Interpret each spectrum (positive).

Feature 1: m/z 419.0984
107.0458 <35>
153.0542 <51> C8H9O3+
167.0672 <63>
181.0492 <999> C9H9O4+
182.0544 <108>
221.0460 <83>
252.0446 <30>
253.0518 <85>
255.0227 <31>
270.0489 <73>
271.0568 <36>
280.0388 <46>
281.0448 <86> C16H9O5+
282.0502 <31>
298.0472 <94>
299.0514 <86> C16H11O6+
313.0703 <311> C17H13O6+
314.0768 <93>
315.0829 <41>
326.0385 <38>
327.0481 <118> C17H11O7+ loss of C3H8O3
341.0666 <175>
342.0708 <182>
343.0751 <65>
345.0940 <58> C18H17O7+ loss of C2H2O3
373.0939 <431>
374.0947 <122>
401.0890 <30>
What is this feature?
Ion formula C20H19O10+; adduct and structure open. (p = 1.00). Elutes at 257 s.

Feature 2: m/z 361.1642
105.0688 <62> C8H9+
107.0497 <89> C7H7O+
129.0688 <115> C10H9+
131.0859 <72> C10H11+
133.0646 <72> C9H9O+
137.0595 <120> C8H9O2+
145.0625 <58>
149.0644 <71>
151.0768 <101>
152.0416 <63>
153.0534 <57> C8H9O3+
157.0648 <58> C11H9O+
161.0600 <85> C10H9O2+
163.0745 <109> C10H11O2+
167.0690 <999> C9H11O3+
173.1266 <65>
181.0848 <193> C10H13O3+
189.0917 <139>
191.0755 <61>
211.0782 <58>
225.0895 <136> C15H13O2+
270.0883 <72>
283.0956 <188> C17H15O4+ loss of C3H10O2
283.1306 <105> C18H19O3+ loss of C2H6O3
285.1090 <101> C17H17O4+ loss of C3H8O2
315.1221 <113> C18H19O5+ loss of C2H6O
317.1354 <68> C18H21O5+ loss of C2H4O
328.2153 <58>
What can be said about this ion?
Likely formula C20H24O6 ([M+H]+, ion C20H25O6+). (p = 0.91). Elutes at 260 s.

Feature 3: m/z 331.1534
91.0542 <184> C7H7+
105.0319 <124> C7H5O+
129.0682 <133> C10H9+
137.0587 <999> C8H9O2+
149.0593 <444> C9H9O2+
151.0744 <472> C9H11O2+
161.0593 <137> C10H9O2+
163.0741 <177> C10H11O2+
167.0863 <148>
189.0861 <150>
195.0813 <410>
210.0659 <221>
221.0628 <214>
221.0966 <165> C16H13O+
223.0760 <250>
225.0900 <279> C15H13O2+
227.1075 <538>
238.0625 <128>
249.0918 <130>
253.0868 <390>
253.1207 <381> C17H17O2+ loss of C2H6O3
255.1002 <294> C16H15O3+ loss of C3H8O2
267.1002 <242> C17H15O3+ loss of C2H8O2
269.0806 <143> C16H13O4+ loss of C3H10O
270.0871 <125>
272.1030 <142>
285.1140 <290>
298.1222 <128>
Which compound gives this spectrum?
Likely formula C19H22O5 ([M+H]+, ion C19H23O5+). (p = 0.91). Elutes at 262 s.

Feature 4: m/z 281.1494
132.0687 <30>
133.0739 <27>
134.0611 <29>
145.0748 <32>
146.0839 <34>
147.0900 <746> C9H11N2+
148.0938 <124>
160.0624 <20>
161.0702 <35>
161.1066 <771> C10H13N2+
162.1126 <142>
165.1010 <125> C9H13N2O+
175.0856 <240> C10H11N2O+
189.1010 <245> C11H13N2O+ loss of C3H8O3
190.0800 <20>
190.1070 <52>
193.0962 <72> C10H13N2O2+ loss of C4H8O2
207.1118 <639> C11H15N2O2+ loss of C3H6O2
208.1104 <36>
217.0961 <297> C12H13N2O2+ loss of C2H8O2
218.0997 <40>
221.1257 <81> C12H17N2O2+ loss of C2H4O2
235.1072 <999> C12H15N2O3+ loss of C2H6O
235.1434 <151> C13H19N2O2+ loss of CH2O2
236.1083 <154>
263.1388 <704> C14H19N2O3+ loss of H2O
264.1413 <106>
281.1509 <84> precursor
Annotation?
Likely formula C14H20N2O4 ([M+H]+, ion C14H21N2O4+). (p = 0.99). Elutes at 282 s.

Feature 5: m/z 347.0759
121.1001 <39>
153.0164 <173> C7H5O4+
153.0555 <97>
165.0205 <41>
181.0523 <42>
194.0185 <58>
230.0555 <58>
244.0370 <90>
257.0450 <63> C14H9O5+ loss of C3H6O3
258.0530 <273>
259.0587 <145> C14H11O5+ loss of C3H4O3
269.0439 <66> C15H9O5+ loss of C2H6O3
283.0244 <43>
285.0328 <77>
286.0480 <226>
287.0536 <348> C15H11O6+ loss of C2H4O2
288.0486 <45>
289.0361 <51>
291.0828 <60> C15H15O6+ loss of C2O2
302.0461 <56>
303.0467 <131> C15H11O7+ loss of C2H4O
314.0399 <105>
315.0485 <161> C16H11O7+ loss of CH4O
316.0583 <62>
318.0710 <40>
331.0448 <370> C16H11O8+ loss of CH4
332.0514 <196>
347.0748 <999> precursor
What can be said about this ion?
Formula C17H14O8, ion [M+H]+. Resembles Syringetin (COc1cc(-c2oc3cc(O)cc(O)c3c(=O)c2O)cc(OC)c1O) but not peak for peak; possibly an isomer. Elutes at 301 s.

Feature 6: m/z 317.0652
105.0312 <29>
139.0391 <20>
149.0593 <86> C9H9O2+
151.0378 <14>
153.0175 <185> C7H5O4+
154.0220 <15>
201.0536 <13>
203.0338 <16>
217.0500 <19>
218.0589 <17>
228.0411 <42>
229.0488 <92> C13H9O4+ loss of C3H4O3
245.0449 <39> C13H9O5+ loss of C3H4O2
246.0521 <66>
256.0359 <13>
257.0432 <66> C14H9O5+ loss of C2H4O2
273.0383 <63> C14H9O6+ loss of C2H4O
274.0450 <145>
275.0461 <21>
285.0384 <134> C15H9O6+ loss of CH4O
286.0419 <19>
302.0417 <560>
303.0449 <99>
317.0651 <999> precursor
Annotation?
Ion formula C16H13O7+; adduct and structure open. Likely class: Flavonoids. (p = 1.00). Elutes at 302 s.

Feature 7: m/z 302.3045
88.0729 <34>
106.0841 <58>
258.2763 <37> C16H36NO+ loss of C2H4O
284.2933 <114> C18H38NO+ loss of H2O
302.3054 <999> precursor
Annotation?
Ion formula C18H40NO2+; adduct and structure open. (p = 1.00). Elutes at 388 s.

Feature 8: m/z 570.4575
89.0589 <345> C4H9O2+
133.0844 <999> C6H13O3+
134.0875 <80>
177.1112 <579> C8H17O4+
178.1144 <101>
221.1378 <86> C10H21O5+
265.1664 <64>
283.1733 <68> C12H27O7+
327.1991 <122> C14H31O8+
371.2278 <756> C16H35O9+
372.2357 <116>
570.4583 <133> precursor
Annotation?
Likely formula C29H60O9 ([M+NH4]+, ion C29H64NO9+). Likely class: Organooxygen compounds. (p = 0.93). Elutes at 486 s.
Chance of each structure for C29H60O9 [M+NH4]+: CCCCCCCCCCCC(C)OCCOCCOCCOCCOCCOCCOCCOCCO, p=0.26; CCCCCCCCCCCCCOCCOCCOCCOCCOCCOCCOCCOCCO, p=0.14; CCCCCCCCCCC(CC)OCCOCCOCCOCCOCCOCCOCCOCCO (in silico), p=0.04; CCCCCCC(CCCCCC)OCCOCCOCCOCCOCCOCCOCCOCCO (in silico), p=0.03; not listed, p=0.53

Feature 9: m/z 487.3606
91.0530 <21> C7H7+
111.0809 <18> C7H11O+
127.0740 <20> C7H11O2+
133.1001 <318> C10H13+
134.1041 <25>
149.0949 <41> C10H13O+
153.0918 <24>
171.1021 <40>
487.3593 <999> precursor
Annotation?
Likely formula C25H52O7 ([M+Na]+, ion C25H52NaO7+). Likely class: Organooxygen compounds. Another ion of the same compound would help confirm this. (p = 0.92). Elutes at 490 s.

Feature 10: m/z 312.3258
70.0656 <7> C4H8N+
71.0488 <8> C4H7O+
88.0754 <128> C4H10NO+
105.0336 <7>
149.0591 <22>
242.2836 <16> C16H36N+ loss of C4H6O
310.3083 <20>
312.3258 <999> precursor
Best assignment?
Likely formula C20H41NO ([M+H]+, ion C20H42NO+). (p = 0.91). Elutes at 565 s.
Chance of each structure for C20H41NO [M+H]+: N-hexadecylbutanamide, CCCCCCCCCCCCCCCCNC(=O)CCC, p=0.06; 4-hexadecylmorpholine, CCCCCCCCCCCCCCCCN1CCOCC1, p=0.04; N-hexadecyl-2-methylpropanamide, CCCCCCCCCCCCCCCCNC(=O)C(C)C, p=0.04; not listed, p=0.86

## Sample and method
Source given for the study: food fermentation metagenome
Mass spectrometer: maXis
Preparation in this study: Ethanol extraction of fermented liquids; C18 reversed-phase UHPLC, Bruker maXis Impact, positive polarity LC-MS/MS.
Run details: method: C18 RP-UHPLC, positive mode, maXis Impact; food ontology: cabernet sauvignon, red; extract: ethanol; setting: beverage; material: Wine_table_red
Title: GFOP - Food - Plate3 fermentedLQ
